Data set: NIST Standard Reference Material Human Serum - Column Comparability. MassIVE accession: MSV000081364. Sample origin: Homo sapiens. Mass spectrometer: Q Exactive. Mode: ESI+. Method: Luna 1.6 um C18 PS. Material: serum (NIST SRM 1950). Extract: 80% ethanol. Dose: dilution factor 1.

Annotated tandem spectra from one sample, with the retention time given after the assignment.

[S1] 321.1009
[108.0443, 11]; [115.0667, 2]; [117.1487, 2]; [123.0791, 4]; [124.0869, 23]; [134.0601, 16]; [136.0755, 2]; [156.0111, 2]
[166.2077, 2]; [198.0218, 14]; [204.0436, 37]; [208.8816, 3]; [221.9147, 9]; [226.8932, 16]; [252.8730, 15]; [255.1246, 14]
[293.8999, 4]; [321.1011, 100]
C14H16N4O3S, seen as [M+H]+; assigned to N4-Acetylsulfamethazine, CC(=O)Nc1ccc(S(=O)(=O)Nc2nc(C)cc(C)n2)cc1. Class: Benzene and substituted derivatives. Estimated probability 0.95. Retention time: 4.0 min.
Fragment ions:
- 108.0443 C6H6NO+
- 124.0869 C6H10N3+ (*Nc1nc(C)cc(C)n1)
- 134.0601 C8H8NO+ (*c1ccc(NC(C)=O)cc1)
- 136.0755 C8H10NO+ (*c1ccc(NC(C)=O)cc1)
- 156.0111 C6H6NO2S+
- 198.0218 C8H8NO3S+ (*S(=O)(=O)c1ccc(NC(C)=O)cc1)
- 204.0436 C6H10N3O3S+
- 255.1246 C14H15N4O+ (loss of H2O2S)
- 321.1011 C14H17N4O3S+ (precursor)
Structure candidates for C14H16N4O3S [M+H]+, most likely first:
- N4-Acetylsulfamethazine, CC(=O)Nc1ccc(S(=O)(=O)Nc2nc(C)cc(C)n2)cc1 0.95
- something else 0.05

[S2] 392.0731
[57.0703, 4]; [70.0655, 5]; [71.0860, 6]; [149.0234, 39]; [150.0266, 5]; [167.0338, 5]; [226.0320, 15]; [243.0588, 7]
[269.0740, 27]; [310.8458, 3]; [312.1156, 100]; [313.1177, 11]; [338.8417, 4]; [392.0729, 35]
C17H18N3O4S2+; most likely C17H17N3O4S2 as [M+H]+. No structure assigned. Class: Benzothiazepines. Estimated probability 0.93. Retention time: 3.2 min.
Fragment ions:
- 70.0655 C4H8N+
- 71.0860 C5H11+
- 149.0234 C8H5O3+
- 167.0338 C8H7O4+
- 243.0588 C13H11N2OS+
- 269.0740 C15H13N2OS+
- 312.1156 C17H18N3OS+ (loss of SO3)
- 392.0729 C17H18N3O4S2+ (precursor)
Structure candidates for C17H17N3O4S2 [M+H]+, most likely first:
- O=S(=O)(O)Oc1ccc2c(c1)Sc1ccccc1C(N1CCNCC1)=N2 (in silico) 0.18
- something else 0.82

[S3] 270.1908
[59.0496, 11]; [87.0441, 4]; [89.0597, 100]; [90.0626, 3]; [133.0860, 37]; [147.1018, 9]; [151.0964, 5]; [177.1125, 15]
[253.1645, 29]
C11H28NO6+; most likely C11H24O6 as [M+NH4]+. No structure assigned. Class: Organooxygen compounds. Estimated probability 0.98. Retention time: 3.2 min.
Fragment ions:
- 59.0496 C3H7O+
- 87.0441 C4H7O2+
- 89.0597 C4H9O2+
- 133.0860 C6H13O3+
- 147.1018 C7H15O3+
- 151.0964 C6H15O4+
- 177.1125 C8H17O4+ (loss of C3H11NO2)
- 253.1645 C11H25O6+ (loss of NH3)
Structure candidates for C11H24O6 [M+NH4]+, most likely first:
- CC(CO)OCCOCCOCCOCCO (in silico) 0.10
- CC(O)COCCOCCOCCOCCO 0.10
- 2,5,8,11,14-Pentaoxahexadecan-16-ol, COCCOCCOCCOCCOCCO 0.07
- something else 0.73

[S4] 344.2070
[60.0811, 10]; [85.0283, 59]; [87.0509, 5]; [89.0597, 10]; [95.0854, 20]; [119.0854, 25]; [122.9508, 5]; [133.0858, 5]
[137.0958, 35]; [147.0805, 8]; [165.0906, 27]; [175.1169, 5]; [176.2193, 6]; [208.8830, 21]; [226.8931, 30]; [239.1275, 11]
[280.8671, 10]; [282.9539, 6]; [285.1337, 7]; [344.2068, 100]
[M+H]+ of CAR 10:2;O2, C17H29NO6 (rule-based lipid annotation). Retention time: 3.8 min.
Fragment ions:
- 60.0811 C3H10N+
- 85.0283 C4H5O2+
- 89.0597 C4H9O2+
- 95.0854 C7H11+
- 119.0854 C9H11+
- 133.0858 C6H13O3+
- 137.0958 C9H13O+
- 147.0805 C10H11O+
- 165.0906 C10H13O2+
- 239.1275 C13H19O4+
- 285.1337 C14H21O6+ (loss of C3H9N)
- 344.2068 C17H30NO6+ (precursor)

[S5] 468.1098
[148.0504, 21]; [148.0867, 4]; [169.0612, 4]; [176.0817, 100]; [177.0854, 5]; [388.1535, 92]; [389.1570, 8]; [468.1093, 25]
C19H23ClN5O5S+; most likely C19H22ClN5O5S as [M+H]+. No structure assigned. Class: Diazinanes. Estimated probability 0.97. Retention time: 3.9 min.
Fragment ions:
- 148.0504 C7H6N3O+
- 176.0817 C9H10N3O+
- 388.1535 C19H23ClN5O2+ (loss of SO3)
- 468.1093 C19H23ClN5O5S+ (precursor)
Structure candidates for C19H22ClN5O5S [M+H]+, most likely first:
- O=c1n(CCCN2CCN(c3ccc(OS(=O)(=O)O)c(Cl)c3)CC2)nc2ccccn12 (in silico) 0.14
- O=c1n(CCCN2CCN(c3ccc(Cl)c(OS(=O)(=O)O)c3)CC2)nc2ccccn12 (in silico) 0.08
- something else 0.78

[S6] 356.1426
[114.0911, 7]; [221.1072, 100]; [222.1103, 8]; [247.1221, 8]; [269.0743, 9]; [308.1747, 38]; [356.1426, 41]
C19H22N3O2S+; most likely C19H21N3O2S as [M+H]+. No structure assigned. Class: Benzothiazepines. Estimated probability 0.98. Retention time: 3.8 min.
Fragment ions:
- 114.0911 C6H12NO+
- 221.1072 C15H13N2+
- 247.1221 C17H15N2+
- 269.0743 C15H13N2OS+ (loss of C4H9NO)
- 308.1747 C19H22N3O+ (loss of OS)
- 356.1426 C19H22N3O2S+ (precursor)
Structure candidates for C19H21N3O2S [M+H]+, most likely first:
- O=S1c2ccccc2N=C(N2CCN(CCO)CC2)c2ccccc21 (in silico) 0.22
- something else 0.78

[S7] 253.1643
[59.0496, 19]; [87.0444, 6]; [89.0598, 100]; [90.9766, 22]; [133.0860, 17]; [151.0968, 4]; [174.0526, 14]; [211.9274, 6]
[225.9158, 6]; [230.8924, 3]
C11H25O6+; most likely C11H24O6 as [M+H]+. No structure assigned. Class: Organooxygen compounds. Estimated probability 0.95. Retention time: 3.2 min.
Fragment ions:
- 59.0496 C3H7O+
- 87.0444 C4H7O2+
- 89.0598 C4H9O2+
- 133.0860 C6H13O3+
- 151.0968 C6H15O4+
Structure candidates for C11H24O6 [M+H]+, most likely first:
- OCCCOCCOCCOCCOCCO (in silico) 0.10
- 2,5,8,11,14-Pentaoxahexadecan-16-ol, COCCOCCOCCOCCOCCO 0.05
- something else 0.85

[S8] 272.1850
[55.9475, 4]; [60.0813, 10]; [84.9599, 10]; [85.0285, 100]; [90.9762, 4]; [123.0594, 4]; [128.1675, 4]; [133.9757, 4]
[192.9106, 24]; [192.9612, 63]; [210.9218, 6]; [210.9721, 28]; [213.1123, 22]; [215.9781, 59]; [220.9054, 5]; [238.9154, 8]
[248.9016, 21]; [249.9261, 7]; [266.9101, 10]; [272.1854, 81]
acylcarnitine; CAR 7:1; C14H25NO4; [M+H]+. Retention time: 3.4 min.
Fragment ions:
- 60.0813 C3H10N+
- 85.0285 C4H5O2+
- 213.1123 C11H17O4+ (loss of C3H9N)
- 272.1854 C14H26NO4+ (precursor)

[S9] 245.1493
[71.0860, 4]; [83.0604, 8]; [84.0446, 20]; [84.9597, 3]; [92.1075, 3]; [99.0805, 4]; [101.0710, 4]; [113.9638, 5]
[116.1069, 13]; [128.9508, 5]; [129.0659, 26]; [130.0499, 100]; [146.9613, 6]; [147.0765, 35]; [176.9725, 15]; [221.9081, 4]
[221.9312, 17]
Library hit: C(CC)CCC(=O)NC(CCC(N)=O)C(=O)O; C11H20N2O4; [M+H]+. Retention time: 3.8 min.
Fragment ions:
- 71.0860 C5H11+ (*CCCCC)
- 83.0604 C4H7N2+
- 84.0446 C4H6NO+
- 99.0805 C6H11O+ (*C(=O)CCCCC)
- 101.0710 C4H9N2O+
- 116.1069 C6H14NO+ (*NC(=O)CCCCC)
- 129.0659 C5H9N2O2+
- 130.0499 C5H8NO3+ (*C(CCC(N)=O)C(=O)O)
- 147.0765 C5H11N2O3+ (*NC(CCC(N)=O)C(=O)O)

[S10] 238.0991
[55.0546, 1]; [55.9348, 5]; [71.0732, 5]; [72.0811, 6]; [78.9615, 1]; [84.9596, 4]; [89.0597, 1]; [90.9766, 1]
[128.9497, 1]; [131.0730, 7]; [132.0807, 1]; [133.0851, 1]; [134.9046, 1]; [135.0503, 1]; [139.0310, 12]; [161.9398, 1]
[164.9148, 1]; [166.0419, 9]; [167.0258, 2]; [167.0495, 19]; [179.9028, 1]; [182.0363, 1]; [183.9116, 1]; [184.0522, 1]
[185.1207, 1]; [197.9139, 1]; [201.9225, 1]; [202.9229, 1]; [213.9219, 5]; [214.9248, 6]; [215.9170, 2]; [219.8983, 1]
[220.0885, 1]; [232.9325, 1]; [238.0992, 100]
Ion formula C13H17ClNO+; adduct and structure open. Class: Oxazinanes. Estimated probability 1.00. Retention time: 3.4 min.
Fragment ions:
- 55.0546 C4H7+
- 72.0811 C4H10N+
- 131.0730 C9H9N+•
- 132.0807 C9H10N+
- 139.0310 C8H8Cl+ (loss of C5H9NO)
- 166.0419 C9H9ClN+ (loss of C4H8O)
- 167.0258 C9H8ClO+ (loss of C4H9N)
- 167.0495 C9H10ClN+•
- 182.0363 C9H9ClNO+ (loss of C4H8)
- 184.0522 C9H11ClNO+ (loss of C4H6)
- 220.0885 C13H15ClN+ (loss of H2O)
- 238.0992 C13H17ClNO+ (precursor)

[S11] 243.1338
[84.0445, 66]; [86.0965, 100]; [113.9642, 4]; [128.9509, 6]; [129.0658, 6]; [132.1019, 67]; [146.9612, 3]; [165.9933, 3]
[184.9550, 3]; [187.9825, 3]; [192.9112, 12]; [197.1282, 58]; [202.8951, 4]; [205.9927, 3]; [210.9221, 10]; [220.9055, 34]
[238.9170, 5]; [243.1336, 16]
Ion formula C11H19N2O4+; adduct and structure open. Class: Carboxylic acids and derivatives. Estimated probability 1.00. Retention time: 3.6 min.
Fragment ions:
- 84.0445 C4H6NO+
- 86.0965 C5H12N+
- 129.0658 C5H9N2O2+
- 132.1019 C6H14NO2+
- 197.1282 C10H17N2O2+ (loss of CH2O2)
- 243.1336 C11H19N2O4+ (precursor)

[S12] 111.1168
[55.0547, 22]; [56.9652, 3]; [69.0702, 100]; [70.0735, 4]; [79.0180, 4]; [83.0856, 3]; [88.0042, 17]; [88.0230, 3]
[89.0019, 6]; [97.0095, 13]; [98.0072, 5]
Ion formula C8H15+; adduct and structure open. Estimated probability 0.99. Retention time: 3.5 min.
Fragment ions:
- 55.0547 C4H7+ (loss of C4H8)
- 69.0702 C5H9+ (loss of C3H6)

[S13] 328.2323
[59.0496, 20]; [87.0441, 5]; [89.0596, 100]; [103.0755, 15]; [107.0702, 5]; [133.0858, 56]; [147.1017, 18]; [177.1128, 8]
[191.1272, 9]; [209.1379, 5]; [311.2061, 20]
C14H34NO7+; most likely C14H30O7 as [M+NH4]+. No structure assigned. Class: Organooxygen compounds. Estimated probability 0.99. Retention time: 3.9 min.
Fragment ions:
- 59.0496 C3H7O+
- 87.0441 C4H7O2+
- 89.0596 C4H9O2+
- 103.0755 C5H11O2+
- 107.0702 C4H11O3+
- 133.0858 C6H13O3+
- 147.1017 C7H15O3+
- 177.1128 C8H17O4+
- 209.1379 C9H21O5+
- 311.2061 C14H31O7+ (loss of NH3)
Structure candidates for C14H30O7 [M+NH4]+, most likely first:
- OCCCOCCOCCOCCOCCOCCCO 0.10
- OCCCOCCCOCCOCCOCCOCCO (in silico) 0.05
- CC(O)COC(C)COCCOCCOCCOCCO (in silico) 0.04
- something else 0.81

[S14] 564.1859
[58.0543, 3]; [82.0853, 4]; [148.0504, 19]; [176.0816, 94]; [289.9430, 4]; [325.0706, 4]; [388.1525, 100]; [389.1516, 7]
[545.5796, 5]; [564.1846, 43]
C25H31ClN5O8+; most likely C25H30ClN5O8 as [M+H]+. No structure assigned. Class: Diazinanes. Estimated probability 0.95. Retention time: 2.3 min.
Fragment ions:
- 148.0504 C7H6N3O+
- 176.0816 C9H10N3O+
- 388.1525 C19H23ClN5O2+
- 564.1846 C25H31ClN5O8+ (precursor)
Structure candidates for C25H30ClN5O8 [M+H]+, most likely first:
- O=C(O)C1OC(Oc2ccc(N3CCN(CCCn4nc5ccccn5c4=O)CC3)cc2Cl)C(O)C(O)C1O (in silico) 0.21
- something else 0.79

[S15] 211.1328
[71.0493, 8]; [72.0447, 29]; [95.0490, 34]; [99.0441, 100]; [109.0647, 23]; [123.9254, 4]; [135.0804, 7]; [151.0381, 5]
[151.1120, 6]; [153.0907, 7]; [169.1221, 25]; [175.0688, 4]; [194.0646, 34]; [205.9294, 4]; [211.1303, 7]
Ion formula C12H19O3+; adduct and structure open. Estimated probability 1.00. Retention time: 3.6 min.
Fragment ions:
- 71.0493 C4H7O+
- 95.0490 C6H7O+
- 99.0441 C5H7O2+
- 109.0647 C7H9O+
- 135.0804 C9H11O+ (loss of C3H8O2)
- 151.1120 C10H15O+ (loss of C2H4O2)
- 153.0907 C9H13O2+ (loss of C3H6O)
- 169.1221 C10H17O2+ (loss of C2H2O)
- 211.1303 C12H19O3+ (precursor)

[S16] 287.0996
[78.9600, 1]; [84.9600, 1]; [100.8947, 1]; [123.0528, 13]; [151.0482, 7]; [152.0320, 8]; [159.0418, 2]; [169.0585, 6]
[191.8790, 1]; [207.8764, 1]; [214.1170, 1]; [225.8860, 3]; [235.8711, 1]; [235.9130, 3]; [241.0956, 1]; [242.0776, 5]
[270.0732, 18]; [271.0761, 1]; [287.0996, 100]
Level 3: C13H16N2O4 | [M+Na]+ | Phenylacetylglutamine or isomer | N=C(O)CCC(N=C(O)Cc1ccccc1)C(=O)O. Belongs to Carboxylic acids and derivatives. Retention time: 3.2 min.
Fragment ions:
- 123.0528 C4H8N2NaO+
- 151.0482 C5H8N2NaO2+
- 152.0320 C5H7NNaO3+
- 169.0585 C5H10N2NaO3+
- 270.0732 C13H13NNaO4+ (loss of NH3)
- 287.0996 C13H16N2NaO4+ (precursor)

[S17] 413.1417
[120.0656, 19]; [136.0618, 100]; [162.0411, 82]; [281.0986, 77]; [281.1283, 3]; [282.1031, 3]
[M+H]+, C15H20N6O8, O=C(O)C(NC(=O)Nc1ncnc2c1ncn2C1OC(CO)C(O)C1O)C(C)O, N6-Threonylcarbamoyladenosine [level 2]. Compound class: Purine nucleosides. Retention time: 3.3 min.
Fragment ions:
- 120.0656 C4H10NO3+ (*NC(C(=O)O)C(C)O)
- 136.0618 C5H6N5+ protonated adenine
- 162.0411 C6H4N5O+
- 281.0986 C10H13N6O4+ (*n1cnc2c(NC(=O)NC(C(=O)O)C(C)O)ncnc21)

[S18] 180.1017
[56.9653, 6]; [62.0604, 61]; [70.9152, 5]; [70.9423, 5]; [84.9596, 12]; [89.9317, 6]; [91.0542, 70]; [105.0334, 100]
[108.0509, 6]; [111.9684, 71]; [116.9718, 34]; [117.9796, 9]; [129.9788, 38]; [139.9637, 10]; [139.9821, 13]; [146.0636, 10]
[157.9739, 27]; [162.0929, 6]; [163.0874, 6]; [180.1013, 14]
C10H14NO2+; most likely C10H13NO2 as [M+H]+. No structure assigned. Estimated probability 0.95. Retention time: 3.1 min.
Fragment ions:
- 62.0604 C2H8NO+
- 91.0542 C7H7+ (loss of C3H7NO2)
- 105.0334 C7H5O+ (loss of C3H9NO)
- 180.1013 C10H14NO2+ (precursor)
